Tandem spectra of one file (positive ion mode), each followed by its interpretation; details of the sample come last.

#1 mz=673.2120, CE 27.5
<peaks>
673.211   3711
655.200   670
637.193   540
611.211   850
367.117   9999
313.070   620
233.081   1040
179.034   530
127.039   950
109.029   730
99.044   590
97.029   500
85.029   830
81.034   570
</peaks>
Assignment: C33H37O15+; most likely C33H36O15 as [M+H]+. No structure assigned. (p = 0.93).
Peaks:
- 81.034 = C5H5O+
- 85.029 = C4H5O2+
- 97.029 = C5H5O2+
- 99.044 = C5H7O2+
- 109.029 = C6H5O2+
- 127.039 = C6H7O3+
- 179.034 = C9H7O4+
- 233.081 = C13H13O4+
- 313.070 = C17H13O6+
- 367.117 = C21H19O6+
- 611.211 = C32H35O12+ (CH2O3 lost)
- 637.193 = C33H33O13+ (2 H2O lost)
- 655.200 = C33H35O14+ (H2O lost)
- 673.211 = C33H37O15+ (precursor)

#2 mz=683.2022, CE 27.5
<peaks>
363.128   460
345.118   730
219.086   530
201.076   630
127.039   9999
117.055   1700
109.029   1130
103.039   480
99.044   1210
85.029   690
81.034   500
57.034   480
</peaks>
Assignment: Composition C27H39O20+; not identified further. Likely class: Saccharolipids. (p = 0.94).
Peaks:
- 57.034 = C3H5O+
- 81.034 = C5H5O+
- 85.029 = C4H5O2+
- 99.044 = C5H7O2+
- 103.039 = C4H7O3+
- 109.029 = C6H5O2+
- 117.055 = C5H9O3+
- 127.039 = C6H7O3+
- 201.076 = C9H13O5+
- 219.086 = C9H15O6+
- 345.118 = C15H21O9+
- 363.128 = C15H23O10+

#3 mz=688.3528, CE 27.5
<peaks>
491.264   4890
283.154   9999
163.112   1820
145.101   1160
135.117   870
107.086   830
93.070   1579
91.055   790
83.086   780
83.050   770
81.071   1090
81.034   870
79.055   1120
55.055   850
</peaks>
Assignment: C33H54NO14+; most likely C33H50O14 as [M+NH4]+. No structure assigned. (p = 0.94).
Peaks:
- 55.055 = C4H7+
- 79.055 = C6H7+
- 81.034 = C5H5O+
- 81.071 = C6H9+
- 83.050 = C5H7O+
- 83.086 = C6H11+
- 91.055 = C7H7+
- 93.070 = C7H9+
- 107.086 = C8H11+
- 135.117 = C10H15+
- 145.101 = C11H13+
- 163.112 = C11H15O+
- 283.154 = C15H23O5+
- 491.264 = C27H39O8+

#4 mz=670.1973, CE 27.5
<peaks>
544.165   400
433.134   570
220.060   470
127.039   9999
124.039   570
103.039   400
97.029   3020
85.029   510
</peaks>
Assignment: Composition C29H36NO17+; not identified further. Likely class: Saccharolipids. (p = 0.99).
Peaks:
- 85.029 = C4H5O2+
- 97.029 = C5H5O2+
- 103.039 = C4H7O3+
- 127.039 = C6H7O3+
- 220.060 = C11H10NO4+
- 433.134 = C18H25O12+
- 544.165 = C23H30NO14+

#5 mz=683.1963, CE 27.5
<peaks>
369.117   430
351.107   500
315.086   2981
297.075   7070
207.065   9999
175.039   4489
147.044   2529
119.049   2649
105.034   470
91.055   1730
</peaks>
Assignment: C34H35O15+; most likely C34H34O15 as [M+H]+. No structure assigned. (p = 0.93).
Peaks:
- 91.055 = C7H7+
- 105.034 = C7H5O+
- 119.049 = C8H7O+
- 147.044 = C9H7O2+
- 175.039 = C10H7O3+
- 207.065 = C11H11O4+
- 297.075 = C17H13O5+
- 315.086 = C17H15O6+
- 351.107 = C17H19O8+
- 369.117 = C17H21O9+

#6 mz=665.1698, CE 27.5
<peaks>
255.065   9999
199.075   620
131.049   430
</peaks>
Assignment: Composition C30H33O17+; not identified further. Likely class: Isoflavonoids. (p = 1.00).
Peaks:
- 131.049 = C9H7O+
- 199.075 = C13H11O2+
- 255.065 = C15H11O4+

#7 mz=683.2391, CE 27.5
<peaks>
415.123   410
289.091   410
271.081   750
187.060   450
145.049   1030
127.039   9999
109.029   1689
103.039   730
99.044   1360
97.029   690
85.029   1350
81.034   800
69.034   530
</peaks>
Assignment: C28H43O19+; most likely C28H42O19 as [M+H]+. No structure assigned. (p = 0.72).
Peaks:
- 69.034 = C4H5O+
- 81.034 = C5H5O+
- 85.029 = C4H5O2+
- 97.029 = C5H5O2+
- 99.044 = C5H7O2+
- 103.039 = C4H7O3+
- 109.029 = C6H5O2+
- 127.039 = C6H7O3+
- 145.049 = C6H9O4+
- 187.060 = C8H11O5+
- 271.081 = C12H15O7+
- 289.091 = C12H17O8+
- 415.123 = C18H23O11+

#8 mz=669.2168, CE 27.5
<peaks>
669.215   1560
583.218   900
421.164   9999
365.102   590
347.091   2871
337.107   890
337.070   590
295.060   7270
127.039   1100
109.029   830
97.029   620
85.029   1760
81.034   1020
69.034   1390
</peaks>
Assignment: C34H37O14+; most likely C34H36O14 as [M+H]+. No structure assigned. Likely class: Isoflavonoids. (p = 0.97).
Peaks:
- 69.034 = C4H5O+
- 81.034 = C5H5O+
- 85.029 = C4H5O2+
- 97.029 = C5H5O2+
- 109.029 = C6H5O2+
- 127.039 = C6H7O3+
- 295.060 = C17H11O5+
- 337.070 = C19H13O6+
- 337.107 = C20H17O5+
- 347.091 = C21H15O5+
- 365.102 = C21H17O6+
- 421.164 = C25H25O6+
- 583.218 = C31H35O11+ (C3H2O3 lost)
- 669.215 = C34H37O14+ (precursor)

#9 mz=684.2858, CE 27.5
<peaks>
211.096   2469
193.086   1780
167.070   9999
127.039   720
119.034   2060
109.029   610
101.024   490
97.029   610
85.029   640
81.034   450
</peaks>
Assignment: C32H46NO15+; most likely C32H42O15 as [M+NH4]+. No structure assigned. (p = 0.94).
Peaks:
- 81.034 = C5H5O+
- 85.029 = C4H5O2+
- 97.029 = C5H5O2+
- 101.024 = C4H5O3+
- 109.029 = C6H5O2+
- 119.034 = C4H7O4+
- 127.039 = C6H7O3+
- 167.070 = C9H11O3+
- 193.086 = C11H13O3+
- 211.096 = C11H15O4+

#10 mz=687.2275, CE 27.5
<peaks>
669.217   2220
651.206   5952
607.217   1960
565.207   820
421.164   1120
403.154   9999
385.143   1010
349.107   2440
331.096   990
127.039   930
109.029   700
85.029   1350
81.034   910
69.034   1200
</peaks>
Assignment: C34H39O15+; most likely C34H38O15 as [M+H]+. No structure assigned. (p = 0.98).
Peaks:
- 69.034 = C4H5O+
- 81.034 = C5H5O+
- 85.029 = C4H5O2+
- 109.029 = C6H5O2+
- 127.039 = C6H7O3+
- 331.096 = C21H15O4+
- 349.107 = C21H17O5+
- 385.143 = C25H21O4+
- 403.154 = C25H23O5+
- 421.164 = C25H25O6+
- 565.207 = C31H33O10+
- 607.217 = C33H35O11+ (CH4O4 lost)
- 651.206 = C34H35O13+ (2 H2O lost)
- 669.217 = C34H37O14+ (H2O lost)

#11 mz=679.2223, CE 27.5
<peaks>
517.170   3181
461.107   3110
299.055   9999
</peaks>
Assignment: C32H39O16+; most likely C32H38O16 as [M+H]+. No structure assigned. (p = 0.97).
Peaks:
- 299.055 = C16H11O6+
- 461.107 = C22H21O11+
- 517.170 = C26H29O11+

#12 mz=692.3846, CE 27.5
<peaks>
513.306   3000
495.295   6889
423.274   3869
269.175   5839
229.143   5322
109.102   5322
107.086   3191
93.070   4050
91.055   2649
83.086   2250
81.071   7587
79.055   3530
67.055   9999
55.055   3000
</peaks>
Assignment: C33H58NO14+; most likely C33H54O14 as [M+NH4]+. No structure assigned. (p = 0.95).
Peaks:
- 55.055 = C4H7+
- 67.055 = C5H7+
- 79.055 = C6H7+
- 81.071 = C6H9+
- 83.086 = C6H11+
- 91.055 = C7H7+
- 93.070 = C7H9+
- 107.086 = C8H11+
- 109.102 = C8H13+
- 229.143 = C12H21O4+
- 269.175 = C15H25O4+
- 423.274 = C24H39O6+
- 495.295 = C27H43O8+
- 513.306 = C27H45O9+

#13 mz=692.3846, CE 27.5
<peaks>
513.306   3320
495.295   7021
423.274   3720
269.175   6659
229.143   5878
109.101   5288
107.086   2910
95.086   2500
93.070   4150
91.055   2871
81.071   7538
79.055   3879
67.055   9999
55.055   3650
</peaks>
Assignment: C33H58NO14+; most likely C33H54O14 as [M+NH4]+. No structure assigned. (p = 0.95).
Peaks:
- 55.055 = C4H7+
- 67.055 = C5H7+
- 79.055 = C6H7+
- 81.071 = C6H9+
- 91.055 = C7H7+
- 93.070 = C7H9+
- 95.086 = C7H11+
- 107.086 = C8H11+
- 109.101 = C8H13+
- 229.143 = C12H21O4+
- 269.175 = C15H25O4+
- 423.274 = C24H39O6+
- 495.295 = C27H43O8+
- 513.306 = C27H45O9+

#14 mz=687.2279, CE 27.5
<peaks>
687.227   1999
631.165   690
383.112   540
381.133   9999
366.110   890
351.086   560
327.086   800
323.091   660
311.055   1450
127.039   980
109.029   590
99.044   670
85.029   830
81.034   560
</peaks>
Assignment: Best ion formula, uncertain: C34H39O15+. (p = 0.90).
Peaks:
- 81.034 = C5H5O+
- 85.029 = C4H5O2+
- 99.044 = C5H7O2+
- 109.029 = C6H5O2+
- 127.039 = C6H7O3+
- 311.055 = C17H11O6+
- 323.091 = C19H15O5+
- 327.086 = C18H15O6+
- 351.086 = C20H15O6+
- 381.133 = C22H21O6+
- 383.112 = C21H19O7+
- 631.165 = C30H31O15+ (C4H8 lost)
- 687.227 = C34H39O15+ (precursor)

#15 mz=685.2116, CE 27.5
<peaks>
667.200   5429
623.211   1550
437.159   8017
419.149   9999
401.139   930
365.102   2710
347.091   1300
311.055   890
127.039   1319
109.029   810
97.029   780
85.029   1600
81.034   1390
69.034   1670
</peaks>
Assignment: C34H37O15+; most likely C34H36O15 as [M+H]+. No structure assigned. Likely class: Isoflavonoids. (p = 0.99).
Peaks:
- 69.034 = C4H5O+
- 81.034 = C5H5O+
- 85.029 = C4H5O2+
- 97.029 = C5H5O2+
- 109.029 = C6H5O2+
- 127.039 = C6H7O3+
- 311.055 = C17H11O6+
- 347.091 = C21H15O5+
- 365.102 = C21H17O6+
- 401.139 = C25H21O5+
- 419.149 = C25H23O6+
- 437.159 = C25H25O7+
- 623.211 = C33H35O12+ (CH2O3 lost)
- 667.200 = C34H35O14+ (H2O lost)

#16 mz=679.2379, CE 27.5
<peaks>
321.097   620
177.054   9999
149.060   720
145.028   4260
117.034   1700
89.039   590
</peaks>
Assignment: Composition C36H39O13+; not identified further. (p = 0.98).
Peaks:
- 89.039 = C7H5+
- 117.034 = C8H5O+
- 145.028 = C9H5O2+
- 149.060 = C9H9O2+
- 177.054 = C10H9O3+
- 321.097 = C16H17O7+

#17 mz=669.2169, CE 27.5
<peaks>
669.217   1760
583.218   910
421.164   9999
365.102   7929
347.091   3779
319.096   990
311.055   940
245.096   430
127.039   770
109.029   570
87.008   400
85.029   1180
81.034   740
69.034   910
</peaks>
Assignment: C34H37O14+; most likely C34H36O14 as [M+H]+. No structure assigned. Likely class: Isoflavonoids. (p = 0.98).
Peaks:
- 69.034 = C4H5O+
- 81.034 = C5H5O+
- 85.029 = C4H5O2+
- 87.008 = C3H3O3+
- 109.029 = C6H5O2+
- 127.039 = C6H7O3+
- 245.096 = C18H13O+
- 311.055 = C17H11O6+
- 319.096 = C20H15O4+
- 347.091 = C21H15O5+
- 365.102 = C21H17O6+
- 421.164 = C25H25O6+
- 583.218 = C31H35O11+ (C3H2O3 lost)
- 669.217 = C34H37O14+ (precursor)

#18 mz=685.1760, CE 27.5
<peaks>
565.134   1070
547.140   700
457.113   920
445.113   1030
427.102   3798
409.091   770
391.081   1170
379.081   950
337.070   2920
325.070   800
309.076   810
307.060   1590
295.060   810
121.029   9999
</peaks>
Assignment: C33H33O16+; most likely C33H32O16 as [M+H]+. No structure assigned. Likely class: Flavonoids. (p = 1.00).
Possible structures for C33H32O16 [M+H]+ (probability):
- O=C(OC1C(c2c(O)c(C3OCC(O)C(O)C3O)c3oc(-c4ccc(O)cc4)cc(=O)c3c2O)OC(CO)C(O)C1O)c1ccc(O)cc1 (in silico) (0.07)
- O=C(OC1C(c2c(O)c(C3OCC(O)C(O)C3O)c(O)c3c(=O)cc(-c4ccc(O)cc4)oc23)OC(CO)C(O)C1O)c1ccc(O)cc1 (in silico) (0.04)
- none of these (0.89)
Peaks:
- 121.029 = C7H5O2+
- 295.060 = C17H11O5+
- 307.060 = C18H11O5+
- 309.076 = C18H13O5+
- 325.070 = C18H13O6+
- 337.070 = C19H13O6+
- 379.081 = C21H15O7+
- 391.081 = C22H15O7+
- 409.091 = C22H17O8+
- 427.102 = C22H19O9+
- 445.113 = C22H21O10+
- 457.113 = C23H21O10+
- 565.134 = C29H25O12+

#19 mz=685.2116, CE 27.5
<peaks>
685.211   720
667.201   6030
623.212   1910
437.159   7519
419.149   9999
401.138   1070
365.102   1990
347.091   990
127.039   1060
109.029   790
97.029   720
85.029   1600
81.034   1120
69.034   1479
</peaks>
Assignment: C34H37O15+; most likely C34H36O15 as [M+H]+. No structure assigned. Likely class: Isoflavonoids. (p = 0.99).
Peaks:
- 69.034 = C4H5O+
- 81.034 = C5H5O+
- 85.029 = C4H5O2+
- 97.029 = C5H5O2+
- 109.029 = C6H5O2+
- 127.039 = C6H7O3+
- 347.091 = C21H15O5+
- 365.102 = C21H17O6+
- 401.138 = C25H21O5+
- 419.149 = C25H23O6+
- 437.159 = C25H25O7+
- 623.212 = C33H35O12+ (CH2O3 lost)
- 667.201 = C34H35O14+ (H2O lost)
- 685.211 = C34H37O15+ (precursor)

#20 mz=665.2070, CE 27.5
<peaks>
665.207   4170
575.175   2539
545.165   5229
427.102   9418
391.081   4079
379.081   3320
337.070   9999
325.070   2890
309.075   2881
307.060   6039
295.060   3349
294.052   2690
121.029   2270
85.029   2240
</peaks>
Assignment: C31H37O16+; most likely C31H36O16 as [M+H]+. No structure assigned. Likely class: Flavonoids. (p = 1.00).
Peaks:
- 85.029 = C4H5O2+
- 121.029 = C7H5O2+
- 294.052 = C17H10O5+•
- 295.060 = C17H11O5+
- 307.060 = C18H11O5+
- 309.075 = C18H13O5+
- 325.070 = C18H13O6+
- 337.070 = C19H13O6+
- 379.081 = C21H15O7+
- 427.102 = C22H19O9+
- 545.165 = C27H29O12+
- 575.175 = C28H31O13+ (C3H6O3 lost)
- 665.207 = C31H37O16+ (precursor)

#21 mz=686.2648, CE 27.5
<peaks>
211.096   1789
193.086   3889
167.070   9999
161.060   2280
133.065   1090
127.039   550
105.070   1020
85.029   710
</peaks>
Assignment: C31H44NO16+; most likely C31H40O16 as [M+NH4]+. No structure assigned. (p = 0.94).
Peaks:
- 85.029 = C4H5O2+
- 105.070 = C8H9+
- 127.039 = C6H7O3+
- 133.065 = C9H9O+
- 161.060 = C10H9O2+
- 167.070 = C9H11O3+
- 193.086 = C11H13O3+
- 211.096 = C11H15O4+

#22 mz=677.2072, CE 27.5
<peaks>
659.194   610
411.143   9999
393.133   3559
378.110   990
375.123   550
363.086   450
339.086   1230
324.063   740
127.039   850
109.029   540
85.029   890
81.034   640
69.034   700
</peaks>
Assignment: C32H37O16+; most likely C32H36O16 as [M+H]+. No structure assigned. (p = 0.96).
Peaks:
- 69.034 = C4H5O+
- 81.034 = C5H5O+
- 85.029 = C4H5O2+
- 109.029 = C6H5O2+
- 127.039 = C6H7O3+
- 339.086 = C19H15O6+
- 363.086 = C21H15O6+
- 375.123 = C23H19O5+
- 393.133 = C23H21O6+
- 411.143 = C23H23O7+

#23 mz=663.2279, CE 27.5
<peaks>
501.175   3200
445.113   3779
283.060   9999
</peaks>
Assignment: C32H39O15+; most likely C32H38O15 as [M+H]+. No structure assigned. Likely class: Isoflavonoids. (p = 0.96).
Peaks:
- 283.060 = C16H11O5+
- 445.113 = C22H21O10+
- 501.175 = C26H29O10+

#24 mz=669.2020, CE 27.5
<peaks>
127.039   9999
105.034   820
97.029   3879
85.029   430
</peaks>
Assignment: C30H37O17+; most likely C30H36O17 as [M+H]+. No structure assigned. Likely class: Saccharolipids. (p = 0.77).
Peaks:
- 85.029 = C4H5O2+
- 97.029 = C5H5O2+
- 105.034 = C7H5O+
- 127.039 = C6H7O3+

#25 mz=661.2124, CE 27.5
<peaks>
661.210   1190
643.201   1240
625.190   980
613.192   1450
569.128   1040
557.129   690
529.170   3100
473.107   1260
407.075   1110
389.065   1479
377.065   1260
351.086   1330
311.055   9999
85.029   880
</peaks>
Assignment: C32H37O15+; most likely C32H36O15 as [M+H]+. No structure assigned. (p = 0.96).
Peaks:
- 85.029 = C4H5O2+
- 311.055 = C17H11O6+
- 351.086 = C20H15O6+
- 377.065 = C21H13O7+
- 407.075 = C22H15O8+
- 473.107 = C23H21O11+
- 529.170 = C27H29O11+
- 557.129 = C27H25O13+
- 613.192 = C31H33O13+ (CH4O2 lost)
- 625.190 = C32H33O13+ (2 H2O lost)
- 643.201 = C32H35O14+ (H2O lost)
- 661.210 = C32H37O15+ (precursor)

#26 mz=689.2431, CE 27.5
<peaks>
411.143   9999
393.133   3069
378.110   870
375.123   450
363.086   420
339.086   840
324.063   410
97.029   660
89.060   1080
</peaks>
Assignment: C34H41O15+; most likely C34H40O15 as [M+H]+. No structure assigned. (p = 0.96).
Peaks:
- 89.060 = C4H9O2+
- 97.029 = C5H5O2+
- 339.086 = C19H15O6+
- 363.086 = C21H15O6+
- 375.123 = C23H19O5+
- 393.133 = C23H21O6+
- 411.143 = C23H23O7+

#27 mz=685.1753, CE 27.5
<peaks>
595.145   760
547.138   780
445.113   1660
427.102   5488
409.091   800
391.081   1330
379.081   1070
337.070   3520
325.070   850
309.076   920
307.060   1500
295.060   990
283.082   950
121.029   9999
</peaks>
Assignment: C33H33O16+; most likely C33H32O16 as [M+H]+. No structure assigned. Likely class: Flavonoids. (p = 1.00).
Possible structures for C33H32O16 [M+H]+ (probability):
- O=C(OC1C(c2c(O)c(C3OCC(O)C(O)C3O)c3oc(-c4ccc(O)cc4)cc(=O)c3c2O)OC(CO)C(O)C1O)c1ccc(O)cc1 (in silico) (0.07)
- O=C(OC1C(c2c(O)c(C3OCC(O)C(O)C3O)c(O)c3c(=O)cc(-c4ccc(O)cc4)oc23)OC(CO)C(O)C1O)c1ccc(O)cc1 (in silico) (0.04)
- none of these (0.89)
Peaks:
- 121.029 = C7H5O2+
- 283.082 = C13H15O7+
- 295.060 = C17H11O5+
- 307.060 = C18H11O5+
- 309.076 = C18H13O5+
- 325.070 = C18H13O6+
- 337.070 = C19H13O6+
- 379.081 = C21H15O7+
- 391.081 = C22H15O7+
- 409.091 = C22H17O8+
- 427.102 = C22H19O9+
- 445.113 = C22H21O10+
- 595.145 = C30H27O13+ (C3H6O3 lost)

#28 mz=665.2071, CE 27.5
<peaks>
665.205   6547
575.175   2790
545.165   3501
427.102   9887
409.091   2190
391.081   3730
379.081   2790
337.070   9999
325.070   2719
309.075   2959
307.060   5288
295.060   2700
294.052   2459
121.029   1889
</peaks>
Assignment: C31H37O16+; most likely C31H36O16 as [M+H]+. No structure assigned. Likely class: Flavonoids. (p = 1.00).
Peaks:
- 121.029 = C7H5O2+
- 294.052 = C17H10O5+•
- 295.060 = C17H11O5+
- 307.060 = C18H11O5+
- 309.075 = C18H13O5+
- 325.070 = C18H13O6+
- 337.070 = C19H13O6+
- 379.081 = C21H15O7+
- 409.091 = C22H17O8+
- 427.102 = C22H19O9+
- 545.165 = C27H29O12+
- 575.175 = C28H31O13+ (C3H6O3 lost)
- 665.205 = C31H37O16+ (precursor)

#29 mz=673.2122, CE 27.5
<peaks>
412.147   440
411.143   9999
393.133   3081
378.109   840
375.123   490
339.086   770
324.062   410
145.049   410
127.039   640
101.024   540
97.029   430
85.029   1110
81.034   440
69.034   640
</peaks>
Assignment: C33H37O15+; most likely C33H36O15 as [M+H]+. No structure assigned. (p = 0.97).
Peaks:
- 69.034 = C4H5O+
- 81.034 = C5H5O+
- 85.029 = C4H5O2+
- 97.029 = C5H5O2+
- 101.024 = C4H5O3+
- 127.039 = C6H7O3+
- 145.049 = C6H9O4+
- 339.086 = C19H15O6+
- 375.123 = C23H19O5+
- 393.133 = C23H21O6+
- 411.143 = C23H23O7+

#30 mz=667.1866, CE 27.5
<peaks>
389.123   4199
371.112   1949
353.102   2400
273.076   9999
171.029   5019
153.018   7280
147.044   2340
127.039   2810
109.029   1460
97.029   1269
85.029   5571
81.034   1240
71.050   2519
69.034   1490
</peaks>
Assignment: C30H35O17+; most likely C30H34O17 as [M+H]+. No structure assigned. Likely class: Flavonoids. (p = 0.89).
Possible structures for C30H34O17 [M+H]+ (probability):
- 6''-O-Malonylnaringin, CC1OC(OC2C(Oc3cc(O)c4c(c3)OC(c3ccc(O)cc3)CC4=O)OC(COC(=O)CC(=O)O)C(O)C2O)C(O)C(O)C1O (0.53)
- none of these (0.47)
Peaks:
- 69.034 = C4H5O+
- 71.050 = C4H7O+
- 81.034 = C5H5O+
- 85.029 = C4H5O2+
- 97.029 = C5H5O2+
- 109.029 = C6H5O2+
- 127.039 = C6H7O3+
- 147.044 = C9H7O2+
- 153.018 = C7H5O4+
- 171.029 = C7H7O5+
- 273.076 = C15H13O5+
- 353.102 = C20H17O6+
- 371.112 = C20H19O7+
- 389.123 = C20H21O8+

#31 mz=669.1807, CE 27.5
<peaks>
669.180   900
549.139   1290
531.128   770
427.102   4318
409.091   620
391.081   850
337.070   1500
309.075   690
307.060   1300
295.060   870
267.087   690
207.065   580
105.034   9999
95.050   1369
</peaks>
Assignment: C33H33O15+; most likely C33H32O15 as [M+H]+. No structure assigned. Likely class: Flavonoids. (p = 0.99).
Peaks:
- 95.050 = C6H7O+
- 105.034 = C7H5O+
- 207.065 = C11H11O4+
- 267.087 = C13H15O6+
- 295.060 = C17H11O5+
- 307.060 = C18H11O5+
- 309.075 = C18H13O5+
- 337.070 = C19H13O6+
- 391.081 = C22H15O7+
- 409.091 = C22H17O8+
- 427.102 = C22H19O9+
- 531.128 = C29H23O10+
- 549.139 = C29H25O11+
- 669.180 = C33H33O15+ (precursor)

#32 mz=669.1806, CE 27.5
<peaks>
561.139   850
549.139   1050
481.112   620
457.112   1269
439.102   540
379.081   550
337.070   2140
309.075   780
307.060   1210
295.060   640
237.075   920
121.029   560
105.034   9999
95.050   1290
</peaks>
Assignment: C33H33O15+; most likely C33H32O15 as [M+H]+. No structure assigned. Likely class: Flavonoids. (p = 0.98).
Peaks:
- 95.050 = C6H7O+
- 105.034 = C7H5O+
- 121.029 = C7H5O2+
- 237.075 = C12H13O5+
- 295.060 = C17H11O5+
- 307.060 = C18H11O5+
- 309.075 = C18H13O5+
- 337.070 = C19H13O6+
- 379.081 = C21H15O7+
- 439.102 = C23H19O9+
- 457.112 = C23H21O10+
- 481.112 = C25H21O10+
- 549.139 = C29H25O11+
- 561.139 = C30H25O11+

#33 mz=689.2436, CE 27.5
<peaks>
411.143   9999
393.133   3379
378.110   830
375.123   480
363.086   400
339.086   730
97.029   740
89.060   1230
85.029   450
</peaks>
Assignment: C34H41O15+; most likely C34H40O15 as [M+H]+. No structure assigned. (p = 0.96).
Peaks:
- 85.029 = C4H5O2+
- 89.060 = C4H9O2+
- 97.029 = C5H5O2+
- 339.086 = C19H15O6+
- 363.086 = C21H15O6+
- 375.123 = C23H19O5+
- 393.133 = C23H21O6+
- 411.143 = C23H23O7+

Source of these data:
Source given for the study: Ormosia hosiei
Acquired on: Q Exactive
Title: Reference metabolome of Ormosia hosiei, several tissues, redundant spectra removed
